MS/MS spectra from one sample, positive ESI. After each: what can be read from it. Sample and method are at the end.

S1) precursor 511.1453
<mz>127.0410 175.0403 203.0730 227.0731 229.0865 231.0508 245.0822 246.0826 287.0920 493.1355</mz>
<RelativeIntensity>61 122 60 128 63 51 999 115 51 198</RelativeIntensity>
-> The ion is C23H27O13+. Elutes at 2.9 min.
Peak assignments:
m/z 175.0403 C10H7O3+
m/z 229.0865 C14H13O3+
m/z 231.0508 C9H11O7+
m/z 245.0822 C14H13O4+
m/z 287.0920 C16H15O5+
m/z 493.1355 C23H25O12+ loss of H2O

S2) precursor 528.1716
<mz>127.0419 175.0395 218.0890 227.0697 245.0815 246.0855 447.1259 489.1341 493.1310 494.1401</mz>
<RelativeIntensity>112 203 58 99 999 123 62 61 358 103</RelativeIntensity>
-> Ion C23H30NO13+, likely [M+NH4]+ of C23H26O13; structure open. Elutes at 2.9 min.
Chance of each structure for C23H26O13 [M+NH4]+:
CC1(C)Oc2ccc3ccc(=O)oc3c2C(O)C1OC1OC(COC(=O)CC(=O)O)C(O)C(O)C1O (in silico) 0.16
not listed 0.84
Peak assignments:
m/z 175.0395 C10H7O3+
m/z 227.0697 C14H11O3+
m/z 245.0815 C14H13O4+
m/z 447.1259 C22H23O10+ loss of CH7NO3
m/z 493.1310 C23H25O12+ loss of H2O + NH3

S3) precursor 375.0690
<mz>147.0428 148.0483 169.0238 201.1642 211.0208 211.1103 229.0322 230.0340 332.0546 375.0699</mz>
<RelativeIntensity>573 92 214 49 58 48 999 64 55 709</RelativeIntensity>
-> Ion C16H16NaO9+, likely [M+Na]+ of C16H16O9; structure open. Elutes at 2.9 min.
Chance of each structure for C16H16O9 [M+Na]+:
COC(=O)C(CC(=O)O)C(OC(=O)C=Cc1ccc(O)cc1)C(=O)O (in silico) 0.10
COC(=O)CC(C(=O)O)C(OC(=O)C=Cc1ccc(O)cc1)C(=O)O 0.09
not listed 0.81
Peak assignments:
m/z 211.0208 C7H8NaO6+
m/z 375.0699 C16H16NaO9+ precursor

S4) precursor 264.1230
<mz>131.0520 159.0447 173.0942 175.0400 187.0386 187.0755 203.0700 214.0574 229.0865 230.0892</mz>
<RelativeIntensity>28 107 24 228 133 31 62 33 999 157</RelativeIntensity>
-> Ion C14H18NO4+, likely [M+NH4]+ of C14H14O4; structure open. Class: Coumarins and derivatives. Elutes at 2.9 min.
Chance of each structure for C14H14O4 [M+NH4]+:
CC1(C)Oc2ccc3ccc(=O)oc3c2CC1O 0.10
not listed 0.90
Peak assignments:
m/z 159.0447 C10H7O2+
m/z 175.0400 C10H7O3+ loss of C4H11NO
m/z 187.0386 C11H7O3+ loss of C3H11NO
m/z 203.0700 C12H11O3+ loss of C2H7NO
m/z 229.0865 C14H13O3+ loss of H2O + NH3

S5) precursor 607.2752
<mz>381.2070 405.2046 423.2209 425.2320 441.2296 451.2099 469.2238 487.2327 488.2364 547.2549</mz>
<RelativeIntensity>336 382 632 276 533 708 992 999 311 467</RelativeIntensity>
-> Ion C31H43O12+, likely [M+H]+ of C31H42O12; structure open. Elutes at 3.7 min.
Peak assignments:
m/z 381.2070 C24H29O4+
m/z 423.2209 C19H35O10+
m/z 425.2320 C26H33O5+
m/z 487.2327 C27H35O8+
m/z 547.2549 C29H39O10+ loss of C2H4O2

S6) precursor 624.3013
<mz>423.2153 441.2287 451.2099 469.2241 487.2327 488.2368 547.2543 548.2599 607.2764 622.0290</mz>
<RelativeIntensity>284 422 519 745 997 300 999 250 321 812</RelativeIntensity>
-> Ion C31H46NO12+, likely [M+NH4]+ of C31H42O12; structure open. Elutes at 3.7 min.
Peak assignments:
m/z 469.2241 C20H37O12+
m/z 487.2327 C27H35O8+
m/z 547.2543 C29H39O10+ loss of C2H7NO2
m/z 607.2764 C31H43O12+ loss of NH3

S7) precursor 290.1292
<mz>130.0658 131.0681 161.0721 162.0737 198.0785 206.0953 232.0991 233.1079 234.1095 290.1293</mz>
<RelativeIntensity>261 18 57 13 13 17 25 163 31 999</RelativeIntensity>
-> Ion C18H16N3O+, likely [M+H]+ of C18H15N3O; structure open. Elutes at 3.8 min.
Peak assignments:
m/z 130.0658 C9H8N+
m/z 161.0721 C9H9N2O+
m/z 206.0953 C15H12N+ loss of C3H4N2O
m/z 233.1079 C16H13N2+ loss of C2H3NO
m/z 290.1293 C18H16N3O+ precursor

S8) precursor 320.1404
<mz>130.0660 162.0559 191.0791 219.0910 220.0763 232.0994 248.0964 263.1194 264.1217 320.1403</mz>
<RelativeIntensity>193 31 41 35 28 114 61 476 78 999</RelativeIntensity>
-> Ion C19H18N3O2+, likely [M+H]+ of C19H17N3O2; structure open. Elutes at 4.1 min.
Peak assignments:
m/z 130.0660 C9H8N+
m/z 162.0559 C9H8NO2+
m/z 219.0910 C15H11N2+
m/z 220.0763 C15H10NO+
m/z 263.1194 C17H15N2O+ loss of C2H3NO
m/z 320.1403 C19H18N3O2+ precursor

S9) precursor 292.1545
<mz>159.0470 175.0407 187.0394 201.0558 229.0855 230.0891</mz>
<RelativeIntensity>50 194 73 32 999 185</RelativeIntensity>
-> Ion C16H22NO4+, likely [M+NH4]+ of C16H18O4; structure open. Elutes at 4.5 min.
Peak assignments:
m/z 229.0855 C14H13O3+ loss of C2H9NO

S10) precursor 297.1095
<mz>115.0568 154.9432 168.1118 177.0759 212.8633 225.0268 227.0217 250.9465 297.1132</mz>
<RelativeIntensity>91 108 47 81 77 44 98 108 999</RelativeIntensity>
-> Unknown. Elutes at 4.5 min.

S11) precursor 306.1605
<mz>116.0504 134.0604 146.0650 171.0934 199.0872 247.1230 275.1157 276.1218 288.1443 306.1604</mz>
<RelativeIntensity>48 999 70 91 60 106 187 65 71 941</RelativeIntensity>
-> Ion C19H20N3O+, likely [M+H]+ of C19H19N3O; structure open. Elutes at 4.8 min.
Peak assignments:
m/z 116.0504 C8H6N+
m/z 134.0604 C8H8NO+
m/z 199.0872 C12H11N2O+
m/z 247.1230 C17H15N2+ loss of C2H5NO
m/z 275.1157 C18H15N2O+ loss of CH5N
m/z 306.1604 C19H20N3O+ precursor

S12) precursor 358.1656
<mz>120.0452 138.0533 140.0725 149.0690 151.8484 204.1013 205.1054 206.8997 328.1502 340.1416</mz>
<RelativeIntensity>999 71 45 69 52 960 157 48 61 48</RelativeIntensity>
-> The ion is C20H24NO5+. Elutes at 5.2 min.
Peak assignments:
m/z 120.0452 C7H6NO+
m/z 204.1013 C12H14NO2+

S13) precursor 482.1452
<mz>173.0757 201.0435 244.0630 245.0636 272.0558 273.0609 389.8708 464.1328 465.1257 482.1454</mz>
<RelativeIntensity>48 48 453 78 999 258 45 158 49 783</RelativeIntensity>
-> Ion C25H24NO9+, likely [M+H]+ of C25H23NO9; structure open. Elutes at 5.2 min.
Peak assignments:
m/z 272.0558 C14H10NO5+
m/z 464.1328 C25H22NO8+ loss of H2O
m/z 482.1454 C25H24NO9+ precursor

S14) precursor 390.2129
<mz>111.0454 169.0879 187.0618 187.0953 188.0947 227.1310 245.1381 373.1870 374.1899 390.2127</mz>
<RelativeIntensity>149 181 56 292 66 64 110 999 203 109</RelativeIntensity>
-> Ion C18H32NO8+, likely [M+NH4]+ of C18H28O8; structure open. Elutes at 5.2 min.
Chance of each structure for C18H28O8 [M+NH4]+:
O=C1CCCCC(=O)OCCCOC(=O)CCCCC(=O)OCCCO1 (in silico) 0.09
CC1COC(=O)CCCCC(=O)OC(C)COC(=O)CCCCC(=O)O1 (in silico) 0.05
CC1COC(=O)CCCCC(=O)OCC(C)OC(=O)CCCCC(=O)O1 (in silico) 0.03
not listed 0.83
Peak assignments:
m/z 187.0953 C9H15O4+
m/z 245.1381 C12H21O5+
m/z 373.1870 C18H29O8+ loss of NH3
m/z 390.2127 C18H32NO8+ precursor

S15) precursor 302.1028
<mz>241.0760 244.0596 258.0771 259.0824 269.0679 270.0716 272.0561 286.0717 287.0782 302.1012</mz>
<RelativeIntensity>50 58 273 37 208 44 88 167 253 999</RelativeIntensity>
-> Level 3: related to the [M+H]+ ion of Skimmianine, COc1ccc2c(OC)c3ccoc3nc2c1OC, with +C2H2O (+42.0106 Da). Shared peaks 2, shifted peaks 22. Likely C16H15NO5, observed as [M+H]+. The scaffold is a hypothesis. Elutes at 5.3 min.
Peak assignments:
m/z 244.0596 C13H10NO4+ loss of C3H6O
m/z 258.0771 C14H12NO4+ loss of C2H4O
m/z 272.0561 C14H10NO5+ loss of C2H6
m/z 286.0717 C15H12NO5+ loss of CH4
m/z 302.1012 C16H16NO5+ precursor

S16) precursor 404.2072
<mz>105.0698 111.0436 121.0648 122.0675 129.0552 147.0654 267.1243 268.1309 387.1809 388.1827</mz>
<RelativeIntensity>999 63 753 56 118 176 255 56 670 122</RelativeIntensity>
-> Ion C22H30NO6+, likely [M+NH4]+ of C22H26O6; structure open. Elutes at 5.3 min.
Chance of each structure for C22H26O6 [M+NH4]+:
Cc1ccc(C2OC3COC(c4ccc(C)cc4)OC3C(C(O)CO)O2)cc1 0.47
Cc1cccc(C2OC3COC(c4cccc(C)c4)OC3C(C(O)CO)O2)c1 0.06
Cc1ccccc1C1OC2COC(c3ccccc3C)OC2C(C(O)CO)O1 0.05
Cc1ccc(C2OCC(C3OC(c4ccc(C)cc4)OC3C(O)CO)O2)cc1 0.04
not listed 0.38
Peak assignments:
m/z 105.0698 C8H9+
m/z 111.0436 C6H7O2+
m/z 121.0648 C8H9O+
m/z 129.0552 C6H9O3+
m/z 147.0654 C6H11O4+
m/z 267.1243 C14H19O5+
m/z 387.1809 C22H27O6+ loss of NH3

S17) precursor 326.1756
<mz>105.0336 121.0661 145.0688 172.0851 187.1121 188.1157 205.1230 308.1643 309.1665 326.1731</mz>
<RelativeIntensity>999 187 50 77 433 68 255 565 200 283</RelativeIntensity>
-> Ion C20H24NO3+, likely [M+H]+ of C20H23NO3; structure open. Elutes at 5.3 min.
Peak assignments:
m/z 105.0336 C7H5O+
m/z 121.0661 C8H9O+
m/z 187.1121 C13H15O+
m/z 205.1230 C13H17O2+
m/z 308.1643 C20H22NO2+ loss of H2O
m/z 326.1731 C20H24NO3+ precursor

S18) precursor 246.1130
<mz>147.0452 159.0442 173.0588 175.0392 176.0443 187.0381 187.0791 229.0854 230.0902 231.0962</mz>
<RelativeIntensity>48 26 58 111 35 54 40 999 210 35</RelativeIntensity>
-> The ion is C14H16NO3+. Elutes at 5.5 min.
Chance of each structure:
Seselin, CC1(C)C=Cc2c(ccc3ccc(=O)oc23)O1 as [M+NH4]+ 0.09
3-amino-2,2-dimethyl-3,4-dihydropyrano[3,2-g]chromen-8-one, CC1(C)Oc2cc3oc(=O)ccc3cc2CC1N as [M+H]+ 0.08
2,2-dimethylpyrano[3,2-h]chromen-9-one, CC1(C)C=Cc2ccc3ccc(=O)oc3c2O1 as [M+NH4]+ 0.04
angenomalin, C=C(C)C1Cc2c(ccc3ccc(=O)oc23)O1 as [M+NH4]+ 0.03
not listed 0.76
Peak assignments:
m/z 147.0452 C9H7O2+ loss of C5H9NO
m/z 173.0588 C11H9O2+ loss of C3H7NO
m/z 175.0392 C10H7O3+ loss of C4H9N
m/z 187.0381 C11H7O3+ loss of C3H9N
m/z 229.0854 C14H13O3+ loss of NH3

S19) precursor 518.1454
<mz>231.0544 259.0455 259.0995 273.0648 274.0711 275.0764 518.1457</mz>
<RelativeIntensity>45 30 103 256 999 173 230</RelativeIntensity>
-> The ion is C28H24NO9+. Elutes at 5.8 min.
Peak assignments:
m/z 274.0711 C14H12NO5+
m/z 518.1457 C28H24NO9+ precursor

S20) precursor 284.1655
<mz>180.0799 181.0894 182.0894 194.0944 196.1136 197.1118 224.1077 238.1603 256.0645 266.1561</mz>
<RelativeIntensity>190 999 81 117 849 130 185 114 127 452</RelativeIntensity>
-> Ion C18H22NO2+, likely [M+H]+ of C18H21NO2; structure open. Elutes at 5.9 min.
Peak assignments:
m/z 180.0799 C13H10N+
m/z 194.0944 C14H12N+ loss of C4H10O2
m/z 196.1136 C14H14N+ loss of C4H8O2
m/z 224.1077 C15H14NO+ loss of C3H8O
m/z 238.1603 C17H20N+ loss of CH2O2
m/z 266.1561 C18H20NO+ loss of H2O

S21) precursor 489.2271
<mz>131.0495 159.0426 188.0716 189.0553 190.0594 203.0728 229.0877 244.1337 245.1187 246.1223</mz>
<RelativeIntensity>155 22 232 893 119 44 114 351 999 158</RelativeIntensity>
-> The ion is C30H33O6+. Elutes at 6.3 min.
Peak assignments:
m/z 131.0495 C9H7O+
m/z 189.0553 C11H9O3+
m/z 229.0877 C14H13O3+
m/z 245.1187 C15H17O3+

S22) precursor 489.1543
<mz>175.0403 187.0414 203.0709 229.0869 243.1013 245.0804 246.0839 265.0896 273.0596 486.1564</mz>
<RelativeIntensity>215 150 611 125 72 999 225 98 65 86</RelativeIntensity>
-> The ion is C28H25O8+. Class: Coumarins and derivatives. Elutes at 6.4 min.
Peak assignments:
m/z 175.0403 C10H7O3+
m/z 203.0709 C12H11O3+
m/z 229.0869 C14H13O3+
m/z 243.1013 C15H15O3+
m/z 245.0804 C14H13O4+
m/z 273.0596 C11H13O8+

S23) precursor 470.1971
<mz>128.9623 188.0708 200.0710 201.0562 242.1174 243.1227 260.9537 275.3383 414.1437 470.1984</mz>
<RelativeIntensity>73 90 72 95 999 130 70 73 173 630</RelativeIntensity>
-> No annotation. Elutes at 6.5 min.

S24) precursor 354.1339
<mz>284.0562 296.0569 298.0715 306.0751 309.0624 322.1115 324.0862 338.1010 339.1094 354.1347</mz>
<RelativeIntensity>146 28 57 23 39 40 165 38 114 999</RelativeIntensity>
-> The ion is C20H20NO5+. Elutes at 6.6 min.
Peak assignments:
m/z 284.0562 C15H10NO5+ loss of C5H10
m/z 296.0569 C16H10NO5+ loss of C4H10
m/z 298.0715 C16H12NO5+ loss of C4H8
m/z 306.0751 C18H12NO4+ loss of C2H8O
m/z 324.0862 C18H14NO5+ loss of C2H6
m/z 338.1010 C19H16NO5+ loss of CH4
m/z 354.1347 C20H20NO5+ precursor

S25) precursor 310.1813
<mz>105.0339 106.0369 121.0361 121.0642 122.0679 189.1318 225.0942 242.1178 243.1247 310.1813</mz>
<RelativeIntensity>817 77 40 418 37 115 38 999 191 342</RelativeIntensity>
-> The ion is C20H24NO2+. Class: Benzene and substituted derivatives. Elutes at 6.6 min.
Peak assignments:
m/z 105.0339 C7H5O+
m/z 121.0642 C8H9O+
m/z 242.1178 C15H16NO2+ loss of C5H8
m/z 310.1813 C20H24NO2+ precursor

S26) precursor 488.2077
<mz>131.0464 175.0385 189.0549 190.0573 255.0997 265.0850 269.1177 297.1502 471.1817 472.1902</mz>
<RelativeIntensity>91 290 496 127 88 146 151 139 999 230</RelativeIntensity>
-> Ion C29H30NO6+, likely [M+NH4]+ of C29H26O6; structure open. Elutes at 6.7 min.
Peak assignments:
m/z 175.0385 C10H7O3+
m/z 189.0549 C11H9O3+
m/z 255.0997 C16H15O3+
m/z 265.0850 C17H13O3+
m/z 269.1177 C17H17O3+
m/z 297.1502 C19H21O3+
m/z 471.1817 C29H27O6+ loss of NH3

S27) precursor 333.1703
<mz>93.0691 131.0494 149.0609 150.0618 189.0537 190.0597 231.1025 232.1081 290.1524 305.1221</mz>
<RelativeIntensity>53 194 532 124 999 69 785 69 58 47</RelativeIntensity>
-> Ion C19H25O5+, likely [M+H]+ of C19H24O5; structure open. Elutes at 7.0 min.
Peak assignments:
m/z 93.0691 C7H9+
m/z 131.0494 C9H7O+
m/z 149.0609 C9H9O2+
m/z 189.0537 C11H9O3+
m/z 231.1025 C14H15O3+

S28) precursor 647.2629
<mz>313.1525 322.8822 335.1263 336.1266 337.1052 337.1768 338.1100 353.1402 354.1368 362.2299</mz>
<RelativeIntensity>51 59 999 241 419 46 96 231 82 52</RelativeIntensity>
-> The ion is C38H40NaO8+. Elutes at 7.1 min.
Peak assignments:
m/z 353.1402 C21H21O5+

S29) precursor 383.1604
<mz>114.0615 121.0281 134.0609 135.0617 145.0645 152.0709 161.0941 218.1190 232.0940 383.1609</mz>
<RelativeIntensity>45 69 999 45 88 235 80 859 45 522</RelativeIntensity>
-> Ion C21H23N2O5+, likely [M+H]+ of C21H22N2O5; structure open. Elutes at 7.2 min.
Peak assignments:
m/z 121.0281 C7H5O2+
m/z 134.0609 C8H8NO+
m/z 145.0645 C10H9O+
m/z 152.0709 C8H10NO2+
m/z 218.1190 C13H16NO2+
m/z 383.1609 C21H23N2O5+ precursor

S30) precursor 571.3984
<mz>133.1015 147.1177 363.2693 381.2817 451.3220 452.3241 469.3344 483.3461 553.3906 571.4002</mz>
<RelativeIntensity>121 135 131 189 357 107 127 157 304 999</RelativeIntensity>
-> The ion is C35H55O6+. Elutes at 7.3 min.
Peak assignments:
m/z 133.1015 C10H13+
m/z 147.1177 C11H15+
m/z 363.2693 C26H35O+
m/z 381.2817 C26H37O2+
m/z 451.3220 C30H43O3+
m/z 469.3344 C30H45O4+
m/z 483.3461 C31H47O4+ loss of C4H8O2
m/z 553.3906 C35H53O5+ loss of H2O
m/z 571.4002 C35H55O6+ precursor

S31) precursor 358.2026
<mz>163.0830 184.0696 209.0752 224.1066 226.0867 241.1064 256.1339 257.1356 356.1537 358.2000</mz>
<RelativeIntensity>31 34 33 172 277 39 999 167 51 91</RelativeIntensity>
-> The ion is C21H28NO4+. Elutes at 7.5 min.
Peak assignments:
m/z 224.1066 C15H14NO+
m/z 226.0867 C14H12NO2+
m/z 256.1339 C16H18NO2+
m/z 358.2000 C21H28NO4+ precursor

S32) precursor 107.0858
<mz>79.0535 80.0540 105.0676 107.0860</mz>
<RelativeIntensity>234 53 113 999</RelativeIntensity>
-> The ion is C8H11+. Elutes at 8.0 min.
Peak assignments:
m/z 79.0535 C6H7+ loss of C2H4
m/z 107.0860 C8H11+ precursor

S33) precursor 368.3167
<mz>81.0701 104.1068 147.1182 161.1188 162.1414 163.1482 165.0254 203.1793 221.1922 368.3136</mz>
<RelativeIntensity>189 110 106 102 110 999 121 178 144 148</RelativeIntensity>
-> The ion is C22H42NO3+. Elutes at 8.0 min.
Peak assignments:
m/z 81.0701 C6H9+
m/z 147.1182 C11H15+
m/z 163.1482 C12H19+
m/z 368.3136 C22H42NO3+ precursor

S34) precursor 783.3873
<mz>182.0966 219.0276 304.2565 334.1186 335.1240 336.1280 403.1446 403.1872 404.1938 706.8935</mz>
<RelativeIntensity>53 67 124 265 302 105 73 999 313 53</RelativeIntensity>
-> The ion is C48H56NaO8+. This ion alone may not settle the call. Elutes at 9.3 min.
Peak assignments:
m/z 335.1240 C19H20NaO4+

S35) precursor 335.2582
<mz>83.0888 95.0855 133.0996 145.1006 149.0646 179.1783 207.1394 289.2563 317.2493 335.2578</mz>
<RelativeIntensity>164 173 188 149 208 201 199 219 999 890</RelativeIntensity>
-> The ion is C21H35O3+. Elutes at 9.7 min.
Peak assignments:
m/z 95.0855 C7H11+
m/z 133.0996 C10H13+
m/z 145.1006 C11H13+
m/z 179.1783 C13H23+
m/z 207.1394 C13H19O2+
m/z 317.2493 C21H33O2+ loss of H2O
m/z 335.2578 C21H35O3+ precursor

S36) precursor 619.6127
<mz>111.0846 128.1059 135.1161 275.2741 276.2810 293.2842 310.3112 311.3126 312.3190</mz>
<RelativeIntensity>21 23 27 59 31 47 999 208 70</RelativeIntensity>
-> The ion is C40H79N2O2+. Elutes at 10.6 min.
Peak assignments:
m/z 275.2741 C20H35+
m/z 293.2842 C20H37O+
m/z 310.3112 C20H40NO+

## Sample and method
Organism or sample type: Citrus sinensis
MS platform: maXis 4G
Preparation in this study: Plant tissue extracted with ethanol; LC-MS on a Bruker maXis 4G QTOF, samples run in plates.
Material: Roots
Strain: Ruby Red
Health: Non-Survivor
Genotype: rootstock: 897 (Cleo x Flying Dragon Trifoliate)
Hlb disease rating: 1
Data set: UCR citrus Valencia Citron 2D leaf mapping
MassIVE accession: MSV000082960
